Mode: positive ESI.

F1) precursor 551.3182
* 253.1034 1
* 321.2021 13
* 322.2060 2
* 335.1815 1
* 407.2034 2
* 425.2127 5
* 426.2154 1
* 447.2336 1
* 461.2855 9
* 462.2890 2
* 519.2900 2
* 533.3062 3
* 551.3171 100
C28H48NaO9+; most likely C28H48O9 as [M+Na]+. No structure assigned. RT = 9.4 min.
Fragment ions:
  m/z 253.1034 C11H18NaO5+
  m/z 321.2021 C17H30NaO4+
  m/z 335.1815 C17H28NaO5+
  m/z 425.2127 C20H34NaO8+
  m/z 447.2336 C23H36NaO7+
  m/z 461.2855 C25H42NaO6+ (C3H6O3 lost)
  m/z 519.2900 C27H44NaO8+ (CH4O lost)
  m/z 533.3062 C28H46NaO8+ (H2O lost)
  m/z 551.3171 C28H48NaO9+ precursor

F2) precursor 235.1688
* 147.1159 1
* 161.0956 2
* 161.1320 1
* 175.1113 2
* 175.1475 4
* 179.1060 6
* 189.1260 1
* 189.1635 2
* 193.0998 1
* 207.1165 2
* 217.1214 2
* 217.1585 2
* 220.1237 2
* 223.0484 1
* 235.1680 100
C15H23O2+; most likely C15H22O2 as [M+H]+. No structure assigned. RT = 9.5 min.
Fragment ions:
  m/z 147.1159 C11H15+ (C4H8O2 lost)
  m/z 161.0956 C11H13O+ (C4H10O lost)
  m/z 161.1320 C12H17+ (C3H6O2 lost)
  m/z 175.1113 C12H15O+ (C3H8O lost)
  m/z 175.1475 C13H19+ (C2H4O2 lost)
  m/z 179.1060 C11H15O2+ (C4H8 lost)
  m/z 189.1260 C13H17O+ (C2H6O lost)
  m/z 189.1635 C14H21+ (CH2O2 lost)
  m/z 217.1585 C15H21O+ (H2O lost)
  m/z 235.1680 C15H23O2+ precursor

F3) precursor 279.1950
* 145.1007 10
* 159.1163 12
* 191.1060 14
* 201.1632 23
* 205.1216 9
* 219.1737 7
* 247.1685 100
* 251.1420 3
Composition C17H27O3+; not identified further. RT = 9.5 min.
Fragment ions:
  m/z 145.1007 C11H13+
  m/z 159.1163 C12H15+
  m/z 191.1060 C12H15O2+ (C5H12O lost)
  m/z 201.1632 C15H21+ (C2H6O3 lost)
  m/z 205.1216 C13H17O2+ (C4H10O lost)
  m/z 219.1737 C15H23O+ (C2H4O2 lost)
  m/z 247.1685 C16H23O2+ (CH4O lost)

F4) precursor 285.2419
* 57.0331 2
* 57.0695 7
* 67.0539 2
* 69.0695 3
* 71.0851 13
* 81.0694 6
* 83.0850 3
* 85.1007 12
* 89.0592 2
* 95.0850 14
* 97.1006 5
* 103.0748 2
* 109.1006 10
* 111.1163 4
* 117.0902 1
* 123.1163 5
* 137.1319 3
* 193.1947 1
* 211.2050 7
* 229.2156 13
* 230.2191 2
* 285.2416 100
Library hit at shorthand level: MG 14:0 | C17H34O4 | [M+H-H2O]+. Class: monoacylglycerol. RT = 9.2 min.
Fragment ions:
  m/z 57.0331 C3H5O+
  m/z 57.0695 C4H9+
  m/z 67.0539 C5H7+
  m/z 69.0695 C5H9+
  m/z 71.0851 C5H11+
  m/z 81.0694 C6H9+
  m/z 83.0850 C6H11+
  m/z 85.1007 C6H13+
  m/z 95.0850 C7H11+
  m/z 97.1006 C7H13+
  m/z 103.0748 C5H11O2+
  m/z 109.1006 C8H13+
  m/z 111.1163 C8H15+
  m/z 123.1163 C9H15+
  m/z 137.1319 C10H17+
  m/z 193.1947 C14H25+ (C3H8O3 lost)
  m/z 211.2050 C14H27O+ (C3H6O2 lost)
  m/z 229.2156 C14H29O2+ (C3H4O lost)
  m/z 285.2416 C17H33O3+ precursor

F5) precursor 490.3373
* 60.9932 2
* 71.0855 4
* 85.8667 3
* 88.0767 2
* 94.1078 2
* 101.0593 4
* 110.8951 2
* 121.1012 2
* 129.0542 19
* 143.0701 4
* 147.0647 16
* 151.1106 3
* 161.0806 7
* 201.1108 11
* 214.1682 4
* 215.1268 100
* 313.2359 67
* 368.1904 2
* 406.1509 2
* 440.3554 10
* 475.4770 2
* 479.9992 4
C25H48NO8+; most likely C25H44O8 as [M+NH4]+. No structure assigned. RT = 10.5 min.
Fragment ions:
  m/z 129.0542 C6H9O3+
  m/z 147.0647 C6H11O4+
  m/z 161.0806 C7H13O4+
  m/z 201.1108 C10H17O4+
  m/z 215.1268 C11H19O4+
  m/z 313.2359 C18H33O4+

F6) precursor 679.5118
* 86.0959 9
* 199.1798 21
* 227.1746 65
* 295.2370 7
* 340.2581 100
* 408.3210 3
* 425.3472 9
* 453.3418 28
Composition C36H67N6O6+; not identified further. Likely class: Carboxylic acids and derivatives. RT = 10.5 min.
Fragment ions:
  m/z 86.0959 C5H12N+
  m/z 199.1798 C11H23N2O+
  m/z 227.1746 C12H23N2O2+
  m/z 295.2370 C17H31N2O2+
  m/z 340.2581 C18H34N3O3+
  m/z 425.3472 C23H45N4O3+
  m/z 453.3418 C24H45N4O4+

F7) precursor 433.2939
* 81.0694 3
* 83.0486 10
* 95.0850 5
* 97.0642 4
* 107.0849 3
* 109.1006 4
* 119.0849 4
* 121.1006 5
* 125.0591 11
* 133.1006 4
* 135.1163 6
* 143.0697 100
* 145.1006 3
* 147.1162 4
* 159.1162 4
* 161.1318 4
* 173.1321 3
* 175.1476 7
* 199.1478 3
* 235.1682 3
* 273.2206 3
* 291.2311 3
Composition C26H41O5+; not identified further. RT = 10.1 min.
Fragment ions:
  m/z 83.0486 C5H7O+
  m/z 95.0850 C7H11+
  m/z 119.0849 C9H11+
  m/z 121.1006 C9H13+
  m/z 125.0591 C7H9O2+
  m/z 133.1006 C10H13+
  m/z 135.1163 C10H15+
  m/z 143.0697 C7H11O3+
  m/z 175.1476 C13H19+

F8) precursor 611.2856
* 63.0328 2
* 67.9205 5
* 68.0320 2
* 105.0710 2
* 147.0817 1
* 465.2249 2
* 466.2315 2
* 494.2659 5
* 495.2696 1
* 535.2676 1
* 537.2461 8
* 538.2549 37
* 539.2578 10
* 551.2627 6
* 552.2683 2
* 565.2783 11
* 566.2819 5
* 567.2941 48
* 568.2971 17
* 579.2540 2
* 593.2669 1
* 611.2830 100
C35H39N4O6+; most likely C35H38N4O6 as [M+H]+. No structure assigned. Likely class: Tetrapyrroles and derivatives. RT = 9.7 min.
Fragment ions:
  m/z 494.2659 C33H36NO3+
  m/z 537.2461 C32H33N4O4+ (C3H6O2 lost)
  m/z 551.2627 C33H35N4O4+ (C2H4O2 lost)
  m/z 565.2783 C34H37N4O4+ (CH2O2 lost)
  m/z 567.2941 C34H39N4O4+ (CO2 lost)
  m/z 611.2830 C35H39N4O6+ precursor

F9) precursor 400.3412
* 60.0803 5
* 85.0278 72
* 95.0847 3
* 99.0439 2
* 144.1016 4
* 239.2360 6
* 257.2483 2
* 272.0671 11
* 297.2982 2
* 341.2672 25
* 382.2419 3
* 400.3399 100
acylcarnitine; CAR 16:0; C23H45NO4; [M+H]+. RT = 9.3 min.
Fragment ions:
  m/z 60.0803 C3H10N+
  m/z 85.0278 C4H5O2+
  m/z 144.1016 C7H14NO2+
  m/z 239.2360 C16H31O+
  m/z 341.2672 C20H37O4+ (C3H9N lost)
  m/z 400.3399 C23H46NO4+ precursor

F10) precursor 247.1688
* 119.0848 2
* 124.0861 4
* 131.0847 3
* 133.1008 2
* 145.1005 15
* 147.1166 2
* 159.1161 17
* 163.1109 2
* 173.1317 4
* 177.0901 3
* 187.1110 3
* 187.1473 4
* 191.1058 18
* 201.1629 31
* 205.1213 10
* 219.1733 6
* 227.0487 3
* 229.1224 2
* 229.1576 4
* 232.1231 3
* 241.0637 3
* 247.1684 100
Composition C16H23O2+; not identified further. RT = 9.6 min.
Fragment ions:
  m/z 119.0848 C9H11+
  m/z 131.0847 C10H11+
  m/z 133.1008 C10H13+
  m/z 145.1005 C11H13+
  m/z 147.1166 C11H15+
  m/z 159.1161 C12H15+ (C4H8O2 lost)
  m/z 163.1109 C11H15O+ (C5H8O lost)
  m/z 173.1317 C13H17+ (C3H6O2 lost)
  m/z 177.0901 C11H13O2+ (C5H10 lost)
  m/z 187.1110 C13H15O+ (C3H8O lost)
  m/z 187.1473 C14H19+ (C2H4O2 lost)
  m/z 191.1058 C12H15O2+ (C4H8 lost)
  m/z 201.1629 C15H21+ (CH2O2 lost)
  m/z 205.1213 C13H17O2+ (C3H6 lost)
  m/z 219.1733 C15H23O+ (CO lost)
  m/z 229.1576 C16H21O+ (H2O lost)
  m/z 247.1684 C16H23O2+ precursor

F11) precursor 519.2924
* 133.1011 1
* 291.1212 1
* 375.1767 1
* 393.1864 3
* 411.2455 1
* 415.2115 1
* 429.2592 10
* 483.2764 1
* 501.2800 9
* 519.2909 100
C27H44NaO8+; most likely C27H44O8 as [M+Na]+. No structure assigned. RT = 9.5 min.
Fragment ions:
  m/z 133.1011 C10H13+
  m/z 291.1212 C16H19O5+
  m/z 375.1767 C19H28NaO6+
  m/z 393.1864 C19H30NaO7+
  m/z 429.2592 C24H38NaO5+ (C3H6O3 lost)
  m/z 501.2800 C27H42NaO7+ (H2O lost)
  m/z 519.2909 C27H44NaO8+ precursor

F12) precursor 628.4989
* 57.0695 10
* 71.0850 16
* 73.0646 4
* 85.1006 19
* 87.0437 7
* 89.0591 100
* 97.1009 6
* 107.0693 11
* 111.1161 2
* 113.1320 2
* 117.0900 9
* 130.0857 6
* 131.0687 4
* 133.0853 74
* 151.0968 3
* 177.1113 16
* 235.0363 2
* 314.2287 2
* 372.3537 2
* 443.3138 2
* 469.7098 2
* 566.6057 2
Composition C32H70NO10+; not identified further. Likely class: Organooxygen compounds. RT = 10.8 min.
Fragment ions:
  m/z 57.0695 C4H9+
  m/z 71.0850 C5H11+
  m/z 85.1006 C6H13+
  m/z 87.0437 C4H7O2+
  m/z 89.0591 C4H9O2+
  m/z 97.1009 C7H13+
  m/z 107.0693 C4H11O3+
  m/z 117.0900 C6H13O2+
  m/z 133.0853 C6H13O3+
  m/z 177.1113 C8H17O4+

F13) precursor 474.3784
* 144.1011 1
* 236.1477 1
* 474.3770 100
Composition C26H52NO6+; not identified further. Likely class: Carboxylic acids and derivatives. RT = 9.3 min.
Fragment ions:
  m/z 144.1011 C7H14NO2+
  m/z 236.1477 C10H22NO5+
  m/z 474.3770 C26H52NO6+ precursor

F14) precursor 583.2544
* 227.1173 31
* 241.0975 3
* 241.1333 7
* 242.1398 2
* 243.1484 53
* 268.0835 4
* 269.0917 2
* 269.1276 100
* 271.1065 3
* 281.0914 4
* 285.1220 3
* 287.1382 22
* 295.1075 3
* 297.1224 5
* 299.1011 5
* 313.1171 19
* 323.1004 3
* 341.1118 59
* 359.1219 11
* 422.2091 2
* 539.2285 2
C33H35N4O6+; most likely C33H34N4O6 as [M+H]+. No structure assigned. Likely class: Tetrapyrroles and derivatives. RT = 9.3 min.
Fragment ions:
  m/z 227.1173 C14H15N2O+
  m/z 241.1333 C15H17N2O+
  m/z 243.1484 C15H19N2O+
  m/z 269.1276 C16H17N2O2+
  m/z 281.0914 C16H13N2O3+
  m/z 287.1382 C16H19N2O3+
  m/z 297.1224 C17H17N2O3+
  m/z 299.1011 C16H15N2O4+
  m/z 313.1171 C17H17N2O4+
  m/z 341.1118 C18H17N2O5+
  m/z 359.1219 C18H19N2O6+

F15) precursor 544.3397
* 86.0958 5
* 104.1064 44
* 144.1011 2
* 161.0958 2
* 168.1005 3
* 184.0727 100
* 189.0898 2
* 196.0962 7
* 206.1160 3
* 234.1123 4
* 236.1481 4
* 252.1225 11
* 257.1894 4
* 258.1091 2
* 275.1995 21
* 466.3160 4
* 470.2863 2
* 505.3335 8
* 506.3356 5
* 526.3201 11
[M+H]+ of LPC 20:4, C28H50NO7P (rule-based lipid annotation). RT = 9.2 min.
Fragment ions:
  m/z 86.0958 C5H12N+
  m/z 104.1064 C5H14NO+
  m/z 184.0727 C5H15NO4P+
  m/z 196.0962 C10H14NO3+
  m/z 252.1225 C13H18NO4+
  m/z 257.1894 C18H25O+
  m/z 275.1995 C18H27O2+

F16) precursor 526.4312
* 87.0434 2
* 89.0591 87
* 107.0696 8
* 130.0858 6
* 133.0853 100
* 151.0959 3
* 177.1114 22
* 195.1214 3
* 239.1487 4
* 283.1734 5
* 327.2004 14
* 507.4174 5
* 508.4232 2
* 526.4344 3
C27H60NO8+; most likely C27H56O8 as [M+NH4]+. No structure assigned. Likely class: Organooxygen compounds. RT = 10.5 min.
Structure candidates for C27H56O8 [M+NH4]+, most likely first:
  CCCCCCCCCCCCCOCCOCCOCCOCCOCCOCCOCCO 0.19
  CCCCCCCCCCCC(C)OCCOCCOCCOCCOCCOCCOCCO (in silico) 0.10
  something else 0.71
Fragment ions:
  m/z 107.0696 C4H11O3+
  m/z 239.1487 C10H23O6+
  m/z 283.1734 C12H27O7+
  m/z 327.2004 C14H31O8+
  m/z 526.4344 C27H60NO8+ precursor

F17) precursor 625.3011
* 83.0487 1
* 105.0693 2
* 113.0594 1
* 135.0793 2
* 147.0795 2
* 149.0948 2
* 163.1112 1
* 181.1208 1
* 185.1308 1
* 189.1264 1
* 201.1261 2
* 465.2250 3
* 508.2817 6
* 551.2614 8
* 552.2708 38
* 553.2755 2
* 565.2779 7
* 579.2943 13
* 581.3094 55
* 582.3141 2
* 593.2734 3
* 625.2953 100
Composition C36H41N4O6+; not identified further. Likely class: Tetrapyrroles and derivatives. RT = 10.4 min.
Structure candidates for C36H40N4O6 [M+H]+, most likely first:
  C=Cc1c(C)c2cc3nc(c(CC(=O)OC)c4nc(cc5[nH]c(cc1[nH]2)c(C)c5CC)C(C)=C4C(=O)O)C(CCC(=O)OC)C3C 0.40
  C=Cc1c2[nH]c(c1C)C=c1[nH]c(c(C)c1CC(=O)O)=Cc1[nH]c(c(CCC(=O)OC)c1C)C=c1[nH]c(c(C)c1CCC(=O)OC)=C2 (in silico) 0.03
  something else 0.57
Fragment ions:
  m/z 508.2817 C34H38NO3+
  m/z 551.2614 C33H35N4O4+ (C3H6O2 lost)
  m/z 552.2708 C35H38NO5+ (CH3N3O lost)
  m/z 565.2779 C34H37N4O4+ (C2H4O2 lost)
  m/z 579.2943 C35H39N4O4+ (CH2O2 lost)
  m/z 581.3094 C35H41N4O4+ (CO2 lost)
  m/z 593.2734 C35H37N4O5+ (CH4O lost)
  m/z 625.2953 C36H41N4O6+ precursor

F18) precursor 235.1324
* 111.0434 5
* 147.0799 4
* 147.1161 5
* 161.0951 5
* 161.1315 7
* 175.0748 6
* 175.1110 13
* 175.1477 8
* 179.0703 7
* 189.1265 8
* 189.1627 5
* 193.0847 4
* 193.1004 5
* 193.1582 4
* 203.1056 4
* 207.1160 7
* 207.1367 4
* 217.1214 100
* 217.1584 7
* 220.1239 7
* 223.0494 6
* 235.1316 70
Composition C14H19O3+; not identified further. RT = 9.3 min.
Fragment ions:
  m/z 111.0434 C6H7O2+
  m/z 147.0799 C10H11O+ (C4H8O2 lost)
  m/z 147.1161 C11H15+ (C3H4O3 lost)
  m/z 161.0951 C11H13O+ (C3H6O2 lost)
  m/z 161.1315 C12H17+ (C2H2O3 lost)
  m/z 175.0748 C11H11O2+ (C3H8O lost)
  m/z 175.1110 C12H15O+ (C2H4O2 lost)
  m/z 179.0703 C10H11O3+ (C4H8 lost)
  m/z 189.1265 C13H17O+ (CH2O2 lost)
  m/z 193.0847 C11H13O3+ (C3H6 lost)
  m/z 203.1056 C13H15O2+ (CH4O lost)
  m/z 207.1367 C13H19O2+ (CO lost)
  m/z 217.1214 C14H17O2+ (H2O lost)
  m/z 235.1316 C14H19O3+ precursor

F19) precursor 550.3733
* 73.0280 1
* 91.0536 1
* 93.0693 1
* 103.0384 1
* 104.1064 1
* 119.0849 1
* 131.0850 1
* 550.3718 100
Level 4: C31H52NO7+. RT = 9.0 min.
Fragment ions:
  m/z 73.0280 C3H5O2+
  m/z 91.0536 C7H7+
  m/z 93.0693 C7H9+
  m/z 103.0384 C4H7O3+
  m/z 104.1064 C5H14NO+
  m/z 119.0849 C9H11+
  m/z 131.0850 C10H11+
  m/z 550.3718 C31H52NO7+ precursor

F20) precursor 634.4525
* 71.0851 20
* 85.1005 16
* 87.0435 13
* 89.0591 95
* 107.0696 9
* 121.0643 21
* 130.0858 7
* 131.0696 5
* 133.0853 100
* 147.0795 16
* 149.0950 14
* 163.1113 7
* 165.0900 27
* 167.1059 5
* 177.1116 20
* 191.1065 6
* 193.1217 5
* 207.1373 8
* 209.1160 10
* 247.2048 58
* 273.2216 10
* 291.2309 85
Composition C33H64NO10+; not identified further. RT = 10.0 min.
Fragment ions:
  m/z 71.0851 C5H11+
  m/z 85.1005 C6H13+
  m/z 87.0435 C4H7O2+
  m/z 89.0591 C4H9O2+
  m/z 107.0696 C4H11O3+
  m/z 121.0643 C8H9O+
  m/z 131.0696 C6H11O3+
  m/z 133.0853 C6H13O3+
  m/z 147.0795 C10H11O+
  m/z 149.0950 C10H13O+
  m/z 163.1113 C11H15O+
  m/z 165.0900 C10H13O2+
  m/z 167.1059 C10H15O2+
  m/z 177.1116 C8H17O4+
  m/z 191.1065 C12H15O2+
  m/z 193.1217 C12H17O2+
  m/z 207.1373 C13H19O2+
  m/z 209.1160 C12H17O3+
  m/z 247.2048 C17H27O+
  m/z 291.2309 C19H31O2+

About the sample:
Source given for the study: environmental samples
MS platform: LTQ Orbitrap Elite
Extract: PPL solid-phase extraction
Material: seawater dissolved organic matter
Method: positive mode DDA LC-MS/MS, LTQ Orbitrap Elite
Setting: coastal pier, diel sampling
Data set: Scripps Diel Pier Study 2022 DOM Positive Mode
